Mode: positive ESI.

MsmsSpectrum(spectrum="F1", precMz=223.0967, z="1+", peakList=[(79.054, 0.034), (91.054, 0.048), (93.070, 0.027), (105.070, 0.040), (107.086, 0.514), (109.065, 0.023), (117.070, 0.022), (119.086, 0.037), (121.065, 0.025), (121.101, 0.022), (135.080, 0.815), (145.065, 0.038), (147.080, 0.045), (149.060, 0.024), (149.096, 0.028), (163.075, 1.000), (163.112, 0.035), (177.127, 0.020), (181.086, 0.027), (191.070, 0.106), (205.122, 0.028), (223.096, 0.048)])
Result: The ion is C12H15O4+. It comes off at 6.2 min.
Assigned peaks: 223.096: C12H15O4+ (precursor); 191.070: C11H11O3+ (CH4O lost); 163.075: C10H11O2+ (C2H4O2 lost); 147.080: C10H11O+ (C2H4O3 lost); 135.080: C9H11O+ (C3H4O3 lost); 107.086: C8H11+ (C4H4O4 lost); 91.054: C7H7+ (C5H8O4 lost)

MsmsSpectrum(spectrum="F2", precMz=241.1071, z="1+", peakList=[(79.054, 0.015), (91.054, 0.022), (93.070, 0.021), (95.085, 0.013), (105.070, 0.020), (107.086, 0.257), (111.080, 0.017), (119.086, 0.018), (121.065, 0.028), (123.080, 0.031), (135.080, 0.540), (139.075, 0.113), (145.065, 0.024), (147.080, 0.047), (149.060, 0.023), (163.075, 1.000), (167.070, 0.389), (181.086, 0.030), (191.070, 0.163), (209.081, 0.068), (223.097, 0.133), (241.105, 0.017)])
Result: The ion is C12H17O5+. Possibly formed in the source. It comes off at 6.2 min.
Assigned peaks: 241.105: C12H17O5+ (precursor); 223.097: C12H15O4+ (H2O lost); 209.081: C11H13O4+ (CH4O lost); 191.070: C11H11O3+ (CH6O2 lost); 167.070: C9H11O3+ (C3H6O2 lost); 163.075: C10H11O2+ (C2H6O3 lost); 147.080: C10H11O+ (C2H6O4 lost); 139.075: C8H11O2+ (C4H6O3 lost); 135.080: C9H11O+ (C3H6O4 lost); 107.086: C8H11+ (C4H6O5 lost)

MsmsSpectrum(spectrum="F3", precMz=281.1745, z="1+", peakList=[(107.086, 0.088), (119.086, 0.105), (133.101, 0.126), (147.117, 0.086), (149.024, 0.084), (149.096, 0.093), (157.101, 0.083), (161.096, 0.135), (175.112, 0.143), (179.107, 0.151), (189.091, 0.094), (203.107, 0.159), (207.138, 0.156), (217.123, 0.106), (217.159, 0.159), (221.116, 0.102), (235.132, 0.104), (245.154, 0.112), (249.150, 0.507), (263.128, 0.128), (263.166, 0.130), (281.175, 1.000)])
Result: C16H25O4+; most likely C16H24O4 as [M+H]+. No structure assigned. It comes off at 6.3 min.
Assigned peaks: 281.175: C16H25O4+ (precursor); 249.150: C15H21O3+ (CH4O lost); 245.154: C16H21O2+ (2 H2O lost); 235.132: C14H19O3+ (C2H6O lost); 217.159: C15H21O+ (CH2O2 + H2O lost); 217.123: C14H17O2+ (C2H8O2 lost); 207.138: C13H19O2+ (C3H6O2 lost); 203.107: C13H15O2+ (C3H10O2 lost); 179.107: C11H15O2+ (C5H10O2 lost); 175.112: C12H15O+ (C4H10O3 lost); 161.096: C11H13O+ (C5H12O3 lost); 149.096: C10H13O+ (C6H12O3 lost); 149.024: C8H5O3+ (C8H20O lost); 147.117: C11H15+ (C5H10O4 lost); 133.101: C10H13+ (C6H12O4 lost); 119.086: C9H11+ (C7H14O4 lost); 107.086: C8H11+ (C8H14O4 lost)

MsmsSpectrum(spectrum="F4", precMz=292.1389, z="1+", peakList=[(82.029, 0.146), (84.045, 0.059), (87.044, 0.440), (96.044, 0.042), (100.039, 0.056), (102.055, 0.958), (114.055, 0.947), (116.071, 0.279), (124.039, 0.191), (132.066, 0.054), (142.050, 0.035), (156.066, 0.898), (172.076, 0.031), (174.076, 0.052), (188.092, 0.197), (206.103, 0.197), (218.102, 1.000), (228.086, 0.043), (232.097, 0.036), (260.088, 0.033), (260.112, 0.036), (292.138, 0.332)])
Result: The ion is C12H22NO7+. It comes off at 6.4 min.
Assigned peaks: 292.138: C12H22NO7+ (precursor); 228.086: C10H14NO5+ (C2H8O2 lost); 218.102: C9H16NO5+ (C3H6O2 lost); 206.103: C8H16NO5+ (C4H6O2 lost); 188.092: C8H14NO4+ (C4H8O3 lost); 174.076: C7H12NO4+ (C5H10O3 lost); 156.066: C7H10NO3+ (C5H12O4 lost); 132.066: C5H10NO3+ (C7H12O4 lost); 124.039: C6H6NO2+ (C6H16O5 lost); 116.071: C5H10NO2+ (C7H12O5 lost); 114.055: C5H8NO2+ (C7H14O5 lost); 102.055: C4H8NO2+ (C8H14O5 lost); 100.039: C4H6NO2+ (C8H16O5 lost); 96.044: C5H6NO+ (C7H16O6 lost); 87.044: C4H7O2+; 84.045: C4H6NO+; 82.029: C4H4NO+

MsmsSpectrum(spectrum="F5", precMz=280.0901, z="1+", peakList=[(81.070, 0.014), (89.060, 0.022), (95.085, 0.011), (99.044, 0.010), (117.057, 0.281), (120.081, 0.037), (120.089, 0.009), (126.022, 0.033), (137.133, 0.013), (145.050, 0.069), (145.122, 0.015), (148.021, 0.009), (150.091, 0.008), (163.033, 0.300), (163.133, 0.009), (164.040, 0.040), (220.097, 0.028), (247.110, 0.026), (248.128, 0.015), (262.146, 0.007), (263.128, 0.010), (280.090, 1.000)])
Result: C16H14N3S+; most likely C16H13N3S as [M+H]+. No structure assigned. Class: Thioethers. It comes off at 6.5 min.
Assigned peaks: 280.090: C16H14N3S+ (precursor); 164.040: C8H8N2S+•; 163.033: C8H7N2S+ (C8H7N lost); 120.081: C8H10N+ (C8H4N2S lost); 117.057: C8H7N+•; 81.070: C6H9+ (C10H5N3S lost)

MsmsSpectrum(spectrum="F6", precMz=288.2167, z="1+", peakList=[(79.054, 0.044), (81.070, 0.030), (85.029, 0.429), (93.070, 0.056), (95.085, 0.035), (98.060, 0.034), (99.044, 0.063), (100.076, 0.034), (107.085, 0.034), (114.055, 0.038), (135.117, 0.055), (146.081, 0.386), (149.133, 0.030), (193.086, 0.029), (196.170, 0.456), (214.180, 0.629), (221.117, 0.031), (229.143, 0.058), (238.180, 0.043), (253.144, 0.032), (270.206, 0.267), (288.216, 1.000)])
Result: The ion is C15H30NO4+. It comes off at 6.5 min.
Assigned peaks: 288.216: C15H30NO4+ (precursor); 270.206: C15H28NO3+ (H2O lost); 238.180: C14H24NO2+ (CH6O2 lost); 229.143: C12H21O4+ (C3H9N lost); 214.180: C12H24NO2+ (C3H6O2 lost); 196.170: C12H22NO+ (C3H8O3 lost); 149.133: C11H17+ (C4H13NO4 lost); 146.081: C6H12NO3+ (C9H18O lost); 135.117: C10H15+ (C5H15NO4 lost); 114.055: C5H8NO2+ (C10H22O2 lost); 107.085: C8H11+ (C7H19NO4 lost); 100.076: C5H10NO+ (C10H20O3 lost); 99.044: C5H7O2+ (C10H23NO2 lost); 98.060: C5H8NO+ (C10H22O3 lost); 95.085: C7H11+ (C8H19NO4 lost); 93.070: C7H9+ (C8H21NO4 lost); 85.029: C4H5O2+; 81.070: C6H9+; 79.054: C6H7+

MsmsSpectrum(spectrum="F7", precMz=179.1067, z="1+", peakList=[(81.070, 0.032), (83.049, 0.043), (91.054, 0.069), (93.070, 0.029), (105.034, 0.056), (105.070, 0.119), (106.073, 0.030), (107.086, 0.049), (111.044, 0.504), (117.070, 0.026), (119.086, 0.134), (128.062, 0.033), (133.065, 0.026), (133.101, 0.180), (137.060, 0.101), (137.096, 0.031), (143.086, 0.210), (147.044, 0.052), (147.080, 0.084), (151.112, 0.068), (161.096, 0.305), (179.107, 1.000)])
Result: The ion is C11H15O2+. It comes off at 6.6 min.
Assigned peaks: 179.107: C11H15O2+ (precursor); 161.096: C11H13O+ (H2O lost); 151.112: C10H15O+ (CO lost); 147.080: C10H11O+ (CH4O lost); 143.086: C11H11+ (2 H2O lost); 137.096: C9H13O+ (C2H2O lost); 137.060: C8H9O2+ (C3H6 lost); 133.101: C10H13+ (CH2O2 lost); 133.065: C9H9O+ (C2H6O lost); 119.086: C9H11+ (C2H4O2 lost); 117.070: C9H9+ (C2H6O2 lost); 111.044: C6H7O2+ (C5H8 lost); 107.086: C8H11+ (C3H4O2 lost); 105.070: C8H9+ (C3H6O2 lost); 105.034: C7H5O+ (C4H10O lost); 93.070: C7H9+ (C4H6O2 lost); 91.054: C7H7+ (C4H8O2 lost); 83.049: C5H7O+ (C6H8O lost); 81.070: C6H9+ (C5H6O2 lost)

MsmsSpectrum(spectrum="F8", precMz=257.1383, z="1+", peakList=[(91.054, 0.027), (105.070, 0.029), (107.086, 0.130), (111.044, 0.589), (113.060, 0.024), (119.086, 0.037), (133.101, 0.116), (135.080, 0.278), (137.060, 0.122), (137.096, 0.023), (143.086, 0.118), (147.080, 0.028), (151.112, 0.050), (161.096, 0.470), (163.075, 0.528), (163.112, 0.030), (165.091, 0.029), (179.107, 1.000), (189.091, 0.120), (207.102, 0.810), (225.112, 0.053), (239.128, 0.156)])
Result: The ion is C13H21O5+. It comes off at 6.7 min.
Assigned peaks: 239.128: C13H19O4+ (H2O lost); 225.112: C12H17O4+ (CH4O lost); 207.102: C12H15O3+ (CH6O2 lost); 189.091: C12H13O2+ (CH8O3 lost); 179.107: C11H15O2+ (C2H6O3 lost); 163.075: C10H11O2+ (C3H10O3 lost); 161.096: C11H13O+ (C2H8O4 lost); 151.112: C10H15O+ (C3H6O4 lost); 143.086: C11H11+ (C2H10O5 lost); 137.060: C8H9O2+ (C5H12O3 lost); 135.080: C9H11O+ (C4H10O4 lost); 133.101: C10H13+ (C3H8O5 lost); 111.044: C6H7O2+ (C7H14O3 lost); 107.086: C8H11+ (C5H10O5 lost)

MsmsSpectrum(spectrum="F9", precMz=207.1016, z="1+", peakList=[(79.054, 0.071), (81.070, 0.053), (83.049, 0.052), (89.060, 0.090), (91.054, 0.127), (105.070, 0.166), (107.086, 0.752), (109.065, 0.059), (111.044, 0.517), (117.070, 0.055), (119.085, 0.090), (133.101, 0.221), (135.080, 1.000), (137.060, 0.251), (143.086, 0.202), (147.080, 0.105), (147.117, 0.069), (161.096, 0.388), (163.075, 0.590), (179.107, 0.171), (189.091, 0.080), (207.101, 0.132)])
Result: The ion is C12H15O3+. Possibly an in-source product of F8. It comes off at 6.7 min.
Assigned peaks: 207.101: C12H15O3+ (precursor); 189.091: C12H13O2+ (H2O lost); 179.107: C11H15O2+ (CO lost); 163.075: C10H11O2+ (C2H4O lost); 161.096: C11H13O+ (CH2O2 lost); 147.080: C10H11O+ (C2H4O2 lost); 143.086: C11H11+ (CH2O2 + H2O lost); 137.060: C8H9O2+ (C4H6O lost); 135.080: C9H11O+ (C3H4O2 lost); 133.101: C10H13+ (C2H2O3 lost); 119.085: C9H11+ (C3H4O3 lost); 117.070: C9H9+ (C3H6O3 lost); 111.044: C6H7O2+ (C6H8O lost); 109.065: C7H9O+ (C5H6O2 lost); 107.086: C8H11+ (C4H4O3 lost); 105.070: C8H9+ (C4H6O3 lost); 91.054: C7H7+ (C5H8O3 lost); 83.049: C5H7O+ (C7H8O2 lost); 81.070: C6H9+ (C6H6O3 lost); 79.054: C6H7+ (C6H8O3 lost)

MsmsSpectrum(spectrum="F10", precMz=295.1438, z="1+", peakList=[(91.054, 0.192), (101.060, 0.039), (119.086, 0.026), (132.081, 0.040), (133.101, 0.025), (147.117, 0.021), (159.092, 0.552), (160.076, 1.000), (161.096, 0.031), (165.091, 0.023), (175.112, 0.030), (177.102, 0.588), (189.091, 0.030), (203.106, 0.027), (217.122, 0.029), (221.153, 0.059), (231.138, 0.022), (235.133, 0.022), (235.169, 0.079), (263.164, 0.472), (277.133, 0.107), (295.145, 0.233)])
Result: C18H19N2O2+; most likely C18H18N2O2 as [M+H]+. No structure assigned. It comes off at 6.7 min.
Assigned peaks: 295.145: C18H19N2O2+ (precursor); 277.133: C18H17N2O+ (H2O lost); 177.102: C10H13N2O+ (C8H6O lost); 160.076: C10H10NO+ (C8H9NO lost); 159.092: C10H11N2+ (C8H8O2 lost); 132.081: C9H10N+ (C9H9NO2 lost); 91.054: C7H7+
Candidates for C18H18N2O2 [M+H]+, with the chance of each: O=C(Cc1ccccc1)NCCc1c[nH]c2ccc(O)cc12 (in silico): 0.06; N-[2-(2-oxo-1,3-dihydroindol-3-yl)ethyl]-2-phenylacetamide, O=C(Cc1ccccc1)NCCC1C(=O)Nc2ccccc21: 0.04; not listed: 0.90

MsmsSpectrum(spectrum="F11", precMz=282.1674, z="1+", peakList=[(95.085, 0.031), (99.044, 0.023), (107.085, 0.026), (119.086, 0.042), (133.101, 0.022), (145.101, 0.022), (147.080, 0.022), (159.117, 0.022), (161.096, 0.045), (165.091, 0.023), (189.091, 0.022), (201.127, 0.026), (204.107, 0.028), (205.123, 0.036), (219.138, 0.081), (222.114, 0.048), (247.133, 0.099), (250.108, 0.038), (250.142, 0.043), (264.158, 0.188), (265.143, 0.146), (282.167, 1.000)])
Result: The ion is C13H25NNaO4+. This ion alone may not settle the call. It comes off at 6.7 min.
Assigned peaks: 282.167: C13H25NNaO4+ (precursor); 264.158: C13H23NNaO3+ (H2O lost); 250.142: C12H21NNaO3+ (CH4O lost); 205.123: C13H17O2+ (H8NNaO2 lost); 165.091: C10H13O2+ (C3H12NNaO2 lost); 161.096: C11H13O+ (C2H12NNaO3 lost); 159.117: C12H15+ (CH10NNaO4 lost); 147.080: C10H11O+ (C3H14NNaO3 lost); 145.101: C11H13+ (C2H12NNaO4 lost); 133.101: C10H13+ (C3H12NNaO4 lost); 119.086: C9H11+ (C4H14NNaO4 lost); 107.085: C8H11+ (C5H14NNaO4 lost); 99.044: C5H7O2+ (C8H18NNaO2 lost); 95.085: C7H11+ (C6H14NNaO4 lost)

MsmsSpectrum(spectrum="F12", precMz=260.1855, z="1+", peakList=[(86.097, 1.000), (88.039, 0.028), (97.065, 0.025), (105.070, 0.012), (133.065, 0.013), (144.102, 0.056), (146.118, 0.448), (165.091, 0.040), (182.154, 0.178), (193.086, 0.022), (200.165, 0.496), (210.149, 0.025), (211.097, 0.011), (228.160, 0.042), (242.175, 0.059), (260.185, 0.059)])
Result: The ion is C13H26NO4+. It comes off at 6.7 min.
Assigned peaks: 260.185: C13H26NO4+ (precursor); 242.175: C13H24NO3+ (H2O lost); 228.160: C12H22NO3+ (CH4O lost); 200.165: C11H22NO2+ (C2H4O2 lost); 182.154: C11H20NO+ (C2H6O3 lost); 165.091: C10H13O2+ (C3H13NO2 lost); 146.118: C7H16NO2+ (C6H10O2 lost); 144.102: C7H14NO2+ (C6H12O2 lost); 86.097: C5H12N+ (C8H14O4 lost)

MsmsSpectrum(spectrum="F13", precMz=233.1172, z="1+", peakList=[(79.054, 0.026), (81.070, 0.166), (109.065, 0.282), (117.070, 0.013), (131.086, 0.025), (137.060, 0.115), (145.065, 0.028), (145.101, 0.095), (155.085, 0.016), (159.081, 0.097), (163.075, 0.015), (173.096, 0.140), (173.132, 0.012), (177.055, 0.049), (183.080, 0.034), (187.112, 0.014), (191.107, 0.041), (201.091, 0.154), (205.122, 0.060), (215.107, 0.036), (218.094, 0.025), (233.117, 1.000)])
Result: The ion is C14H17O3+. It comes off at 6.8 min.
Assigned peaks: 233.117: C14H17O3+ (precursor); 215.107: C14H15O2+ (H2O lost); 205.122: C13H17O2+ (CO lost); 201.091: C13H13O2+ (CH4O lost); 191.107: C12H15O2+ (C2H2O lost); 187.112: C13H15O+ (CH2O2 lost); 183.080: C13H11O+ (CH6O2 lost); 177.055: C10H9O3+ (C4H8 lost); 173.096: C12H13O+ (C2H4O2 lost); 163.075: C10H11O2+ (C4H6O lost); 159.081: C11H11O+ (C3H6O2 lost); 155.085: C12H11+ (C2H6O3 lost); 145.101: C11H13+ (C3H4O3 lost); 145.065: C10H9O+ (C4H8O2 lost); 137.060: C8H9O2+ (C6H8O lost); 131.086: C10H11+ (C4H6O3 lost); 117.070: C9H9+ (C5H8O3 lost); 109.065: C7H9O+ (C7H8O2 lost); 81.070: C6H9+ (C8H8O3 lost); 79.054: C6H7+ (C8H10O3 lost)

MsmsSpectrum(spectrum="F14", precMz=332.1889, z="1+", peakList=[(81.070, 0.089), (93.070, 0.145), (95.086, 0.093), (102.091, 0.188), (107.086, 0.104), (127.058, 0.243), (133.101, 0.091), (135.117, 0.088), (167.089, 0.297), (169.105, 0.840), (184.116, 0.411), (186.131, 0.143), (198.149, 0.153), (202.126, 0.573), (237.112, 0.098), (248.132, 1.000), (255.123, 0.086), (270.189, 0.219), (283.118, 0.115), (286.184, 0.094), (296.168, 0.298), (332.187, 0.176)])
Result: C16H30NO4S+; most likely C16H29NO4S as [M+H]+. No structure assigned. It comes off at 6.8 min.
Assigned peaks: 332.187: C16H30NO4S+ (precursor); 296.168: C16H26NO2S+ (2 H2O lost); 286.184: C15H28NO2S+ (CH2O2 lost); 270.189: C15H28NOS+ (CH2O3 lost); 248.132: C11H22NO3S+ (C5H8O lost); 202.126: C10H20NOS+ (C6H10O3 lost); 198.149: C11H20NO2+ (C5H10O2S lost); 186.131: C10H20NS+ (C6H10O4 lost); 184.116: C10H18NS+ (C6H12O4 lost); 169.105: C10H17S+ (C6H13NO4 lost); 167.089: C10H15S+ (C6H15NO4 lost); 135.117: C10H15+ (C6H15NO4S lost); 133.101: C10H13+ (C6H17NO4S lost); 127.058: C7H11S+; 107.086: C8H11+; 102.091: C5H12NO+; 95.086: C7H11+; 93.070: C7H9+; 81.070: C6H9+

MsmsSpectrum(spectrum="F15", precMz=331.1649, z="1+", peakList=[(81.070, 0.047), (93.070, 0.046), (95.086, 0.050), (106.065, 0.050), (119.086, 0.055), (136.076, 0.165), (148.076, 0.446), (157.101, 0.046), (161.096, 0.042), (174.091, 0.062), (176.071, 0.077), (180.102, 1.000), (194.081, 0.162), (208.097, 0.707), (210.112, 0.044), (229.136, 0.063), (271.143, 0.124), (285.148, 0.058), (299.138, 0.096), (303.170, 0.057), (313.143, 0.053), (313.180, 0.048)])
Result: The ion is C18H23N2O4+. It comes off at 6.9 min.
Assigned peaks: 303.170: C17H23N2O3+ (CO lost); 210.112: C11H16NO3+ (C7H7NO lost); 208.097: C11H14NO3+ (C7H9NO lost); 194.081: C10H12NO3+ (C8H11NO lost); 180.102: C10H14NO2+ (C8H9NO2 lost); 176.071: C10H10NO2+ (C8H13NO2 lost); 174.091: C11H12NO+ (C7H11NO3 lost); 161.096: C11H13O+ (C7H10N2O3 lost); 157.101: C12H13+ (C6H10N2O4 lost); 148.076: C9H10NO+ (C9H13NO3 lost); 136.076: C8H10NO+ (C10H13NO3 lost); 119.086: C9H11+; 106.065: C7H8N+; 95.086: C7H11+; 93.070: C7H9+; 81.070: C6H9+

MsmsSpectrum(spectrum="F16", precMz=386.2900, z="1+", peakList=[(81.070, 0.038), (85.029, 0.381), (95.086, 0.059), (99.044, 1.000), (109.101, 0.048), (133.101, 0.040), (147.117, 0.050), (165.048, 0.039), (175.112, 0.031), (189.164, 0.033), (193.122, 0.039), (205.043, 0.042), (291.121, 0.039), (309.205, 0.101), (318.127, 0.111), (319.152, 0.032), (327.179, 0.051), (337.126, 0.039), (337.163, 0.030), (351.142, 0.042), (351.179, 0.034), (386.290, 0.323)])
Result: The ion is C21H40NO5+. It comes off at 7.0 min.
Assigned peaks: 386.290: C21H40NO5+ (precursor); 309.205: C18H29O4+ (C3H11NO lost); 147.117: C11H15+; 133.101: C10H13+; 109.101: C8H13+; 99.044: C5H7O2+; 95.086: C7H11+; 85.029: C4H5O2+

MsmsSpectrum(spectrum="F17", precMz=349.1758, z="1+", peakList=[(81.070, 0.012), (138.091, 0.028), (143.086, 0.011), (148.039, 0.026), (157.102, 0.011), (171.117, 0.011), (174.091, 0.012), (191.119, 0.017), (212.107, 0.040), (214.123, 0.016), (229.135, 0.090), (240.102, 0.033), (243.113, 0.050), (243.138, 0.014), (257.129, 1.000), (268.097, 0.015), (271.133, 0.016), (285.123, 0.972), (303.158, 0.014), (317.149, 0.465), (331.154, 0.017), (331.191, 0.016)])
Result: C18H25N2O5+; most likely C18H24N2O5 as [M+H]+. No structure assigned. It comes off at 7.0 min.
Assigned peaks: 317.149: C17H21N2O4+ (CH4O lost); 285.123: C16H17N2O3+ (C2H8O2 lost); 257.129: C15H17N2O2+ (C3H8O3 lost); 243.113: C14H15N2O2+ (C4H10O3 lost); 212.107: C14H14NO+ (C4H11NO4 lost)

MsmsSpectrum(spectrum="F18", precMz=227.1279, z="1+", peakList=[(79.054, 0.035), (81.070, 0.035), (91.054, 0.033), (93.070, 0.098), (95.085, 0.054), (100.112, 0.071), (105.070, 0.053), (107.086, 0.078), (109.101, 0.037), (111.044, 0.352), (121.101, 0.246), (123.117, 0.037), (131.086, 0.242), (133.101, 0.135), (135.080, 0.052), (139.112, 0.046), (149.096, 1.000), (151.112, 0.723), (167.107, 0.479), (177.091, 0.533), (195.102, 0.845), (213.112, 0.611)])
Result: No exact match. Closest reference: Methyl jasmonate, CCC=CCC1C(=O)CCC1CC(=O)OC ([M+H]+ 225.1485), shifted by +1.9793 (+O -CH2). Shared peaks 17, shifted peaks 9. Likely C12H18O4, observed as [M+H]+. The formula is firmer than the structure. It comes off at 7.1 min.
Assigned peaks: 195.102: C11H15O3+ (CH4O lost); 177.091: C11H13O2+ (CH6O2 lost); 167.107: C10H15O2+ (C2H4O2 lost); 151.112: C10H15O+ (C2H4O3 lost); 149.096: C10H13O+ (C2H6O3 lost); 135.080: C9H11O+ (C3H8O3 lost); 133.101: C10H13+ (C2H6O4 lost); 131.086: C10H11+ (C2H8O4 lost); 123.117: C9H15+ (C3H4O4 lost); 121.101: C9H13+ (C3H6O4 lost); 111.044: C6H7O2+ (C6H12O2 lost); 109.101: C8H13+ (C4H6O4 lost); 107.086: C8H11+ (C4H8O4 lost); 105.070: C8H9+ (C4H10O4 lost); 95.085: C7H11+ (C5H8O4 lost); 93.070: C7H9+ (C5H10O4 lost); 91.054: C7H7+ (C5H12O4 lost); 81.070: C6H9+ (C6H10O4 lost); 79.054: C6H7+ (C6H12O4 lost)

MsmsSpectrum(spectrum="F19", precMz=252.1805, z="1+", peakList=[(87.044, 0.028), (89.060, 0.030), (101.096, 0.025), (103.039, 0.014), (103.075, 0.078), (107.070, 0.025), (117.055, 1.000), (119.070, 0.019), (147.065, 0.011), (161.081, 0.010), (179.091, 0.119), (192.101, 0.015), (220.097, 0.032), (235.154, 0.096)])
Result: The ion is C11H26NO5+. Class: Carboxylic acids and derivatives. It comes off at 7.1 min.
Assigned peaks: 235.154: C11H23O5+ (NH3 lost); 179.091: C7H15O5+ (C4H11N lost); 117.055: C5H9O3+ (C6H17NO2 lost); 103.075: C5H11O2+ (C6H15NO3 lost)

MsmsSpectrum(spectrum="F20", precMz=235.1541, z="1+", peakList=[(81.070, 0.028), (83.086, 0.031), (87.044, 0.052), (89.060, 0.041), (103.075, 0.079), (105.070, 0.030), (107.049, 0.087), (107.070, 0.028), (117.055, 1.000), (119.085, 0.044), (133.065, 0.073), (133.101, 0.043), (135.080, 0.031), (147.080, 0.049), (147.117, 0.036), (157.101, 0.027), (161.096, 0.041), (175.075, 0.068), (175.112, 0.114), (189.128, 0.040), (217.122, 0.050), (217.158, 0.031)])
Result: C11H23O5+; most likely C11H22O5 as [M+H]+. No structure assigned. It comes off at 7.1 min.
Assigned peaks: 147.080: C10H11O+ (CH12O4 lost); 133.101: C10H13+ (CH10O5 lost); 133.065: C9H9O+ (C2H14O4 lost); 119.085: C9H11+ (C2H12O5 lost); 117.055: C5H9O3+ (C6H14O2 lost); 107.049: C7H7O+ (C4H16O4 lost); 103.075: C5H11O2+ (C6H12O3 lost); 89.060: C4H9O2+ (C7H14O3 lost); 87.044: C4H7O2+ (C7H16O3 lost)

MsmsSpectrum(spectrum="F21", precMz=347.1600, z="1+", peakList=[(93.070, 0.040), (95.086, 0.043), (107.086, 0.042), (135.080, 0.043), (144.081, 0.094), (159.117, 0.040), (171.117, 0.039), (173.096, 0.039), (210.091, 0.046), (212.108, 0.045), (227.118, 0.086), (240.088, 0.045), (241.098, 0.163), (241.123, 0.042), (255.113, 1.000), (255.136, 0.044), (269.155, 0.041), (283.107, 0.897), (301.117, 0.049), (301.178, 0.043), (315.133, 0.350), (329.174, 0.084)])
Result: C18H23N2O5+; most likely C18H22N2O5 as [M+H]+. No structure assigned. It comes off at 7.2 min.
Assigned peaks: 315.133: C17H19N2O4+ (CH4O lost); 283.107: C16H15N2O3+ (C2H8O2 lost); 255.113: C15H15N2O2+ (C3H8O3 lost); 241.123: C16H17O2+ (C2H6N2O3 lost); 241.098: C14H13N2O2+ (C4H10O3 lost); 240.088: C11H14NO5+ (C7H9N lost); 227.118: C14H15N2O+ (C4H8O4 lost); 212.108: C14H14NO+ (C4H9NO4 lost); 210.091: C14H12NO+ (C4H11NO4 lost); 144.081: C10H10N+; 135.080: C9H11O+; 107.086: C8H11+; 95.086: C7H11+

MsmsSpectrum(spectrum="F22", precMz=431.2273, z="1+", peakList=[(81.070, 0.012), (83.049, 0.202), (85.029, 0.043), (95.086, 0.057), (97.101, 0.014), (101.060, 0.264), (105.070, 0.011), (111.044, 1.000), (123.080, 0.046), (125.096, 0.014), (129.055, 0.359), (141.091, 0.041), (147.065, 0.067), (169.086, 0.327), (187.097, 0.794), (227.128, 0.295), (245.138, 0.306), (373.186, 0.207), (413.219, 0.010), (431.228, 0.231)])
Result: The ion is C21H35O9+. It comes off at 7.2 min.
Assigned peaks: 431.228: C21H35O9+ (precursor); 373.186: C18H29O8+ (C3H6O lost); 245.138: C12H21O5+ (C9H14O4 lost); 227.128: C12H19O4+; 187.097: C9H15O4+; 169.086: C9H13O3+; 147.065: C6H11O4+; 141.091: C8H13O2+; 129.055: C6H9O3+; 123.080: C8H11O+; 111.044: C6H7O2+; 101.060: C5H9O2+; 95.086: C7H11+; 85.029: C4H5O2+; 83.049: C5H7O+

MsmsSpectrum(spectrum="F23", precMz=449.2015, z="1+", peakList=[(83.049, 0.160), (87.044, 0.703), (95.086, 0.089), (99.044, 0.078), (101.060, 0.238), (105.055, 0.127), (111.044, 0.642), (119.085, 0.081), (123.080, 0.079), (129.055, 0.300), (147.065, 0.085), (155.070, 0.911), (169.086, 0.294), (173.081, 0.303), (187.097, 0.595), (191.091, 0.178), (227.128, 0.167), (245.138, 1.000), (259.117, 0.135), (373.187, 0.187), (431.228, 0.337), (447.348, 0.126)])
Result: C20H33O11+; most likely C20H32O11 as [M+H]+. No structure assigned. It comes off at 7.2 min.
Assigned peaks: 373.187: C18H29O8+ (C2H4O3 lost); 259.117: C12H19O6+ (C8H14O5 lost); 245.138: C12H21O5+; 227.128: C12H19O4+; 191.091: C8H15O5+; 187.097: C9H15O4+; 173.081: C8H13O4+; 169.086: C9H13O3+; 155.070: C8H11O3+; 147.065: C6H11O4+; 129.055: C6H9O3+; 123.080: C8H11O+; 119.085: C9H11+; 111.044: C6H7O2+; 105.055: C4H9O3+; 101.060: C5H9O2+; 99.044: C5H7O2+; 95.086: C7H11+; 87.044: C4H7O2+; 83.049: C5H7O+
Candidates for C20H32O11 [M+H]+, with the chance of each: CC(O)CC(=O)OC(C)CC(=O)OC(C)CC(=O)OC(C)CC(=O)OC(C)CC(=O)O: 0.27; not listed: 0.73

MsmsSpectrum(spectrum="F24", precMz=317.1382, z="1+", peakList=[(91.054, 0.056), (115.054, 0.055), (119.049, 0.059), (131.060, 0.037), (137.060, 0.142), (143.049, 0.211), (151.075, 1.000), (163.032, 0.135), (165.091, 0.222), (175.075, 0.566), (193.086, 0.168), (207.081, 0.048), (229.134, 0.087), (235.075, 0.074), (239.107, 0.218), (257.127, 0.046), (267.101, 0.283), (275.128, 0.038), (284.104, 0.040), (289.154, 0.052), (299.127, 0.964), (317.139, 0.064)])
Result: The ion is C18H21O5+. It comes off at 7.3 min.
Assigned peaks: 317.139: C18H21O5+ (precursor); 299.127: C18H19O4+ (H2O lost); 267.101: C17H15O3+ (CH6O2 lost); 239.107: C16H15O2+ (C2H6O3 lost); 235.075: C16H11O2+ (C2H10O3 lost); 207.081: C15H11O+ (C3H10O4 lost); 193.086: C11H13O3+ (C7H8O2 lost); 175.075: C11H11O2+ (C7H10O3 lost); 165.091: C10H13O2+ (C8H8O3 lost); 151.075: C9H11O2+ (C9H10O3 lost); 143.049: C10H7O+ (C8H14O4 lost); 137.060: C8H9O2+ (C10H12O3 lost); 119.049: C8H7O+ (C10H14O4 lost); 115.054: C9H7+; 91.054: C7H7+

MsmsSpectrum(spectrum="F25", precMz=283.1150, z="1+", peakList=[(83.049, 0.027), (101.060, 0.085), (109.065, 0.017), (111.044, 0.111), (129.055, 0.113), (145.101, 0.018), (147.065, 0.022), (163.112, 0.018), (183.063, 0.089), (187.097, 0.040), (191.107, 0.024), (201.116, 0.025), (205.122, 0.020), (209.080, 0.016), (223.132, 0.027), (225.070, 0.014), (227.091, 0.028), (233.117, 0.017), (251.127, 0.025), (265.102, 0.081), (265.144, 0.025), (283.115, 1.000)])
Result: The ion is C12H20NaO6+. This ion alone may not settle the call. It comes off at 7.4 min.
Assigned peaks: 283.115: C12H20NaO6+ (precursor); 227.091: C11H15O5+ (CH5NaO lost); 209.080: C11H13O4+ (CH7NaO2 lost); 191.107: C12H15O2+ (H5NaO4 lost); 187.097: C9H15O4+ (C3H5NaO2 lost); 183.063: C7H12NaO4+ (C5H8O2 lost); 163.112: C11H15O+ (CH5NaO5 lost); 147.065: C6H11O4+ (C6H9NaO2 lost); 145.101: C11H13+ (CH7NaO6 lost); 129.055: C6H9O3+ (C6H11NaO3 lost); 111.044: C6H7O2+ (C6H13NaO4 lost); 109.065: C7H9O+ (C5H11NaO5 lost); 101.060: C5H9O2+ (C7H11NaO4 lost); 83.049: C5H7O+

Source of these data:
Source given for the study: environmental samples
Mass spectrometer: Q Exactive
Study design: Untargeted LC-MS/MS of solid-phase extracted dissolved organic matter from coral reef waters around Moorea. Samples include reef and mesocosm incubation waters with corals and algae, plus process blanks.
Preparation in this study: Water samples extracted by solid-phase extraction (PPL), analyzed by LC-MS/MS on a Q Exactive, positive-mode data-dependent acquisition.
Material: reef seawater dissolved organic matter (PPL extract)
Extract: solid-phase extraction (PPL)
Setting: coral reef, Moorea
Study: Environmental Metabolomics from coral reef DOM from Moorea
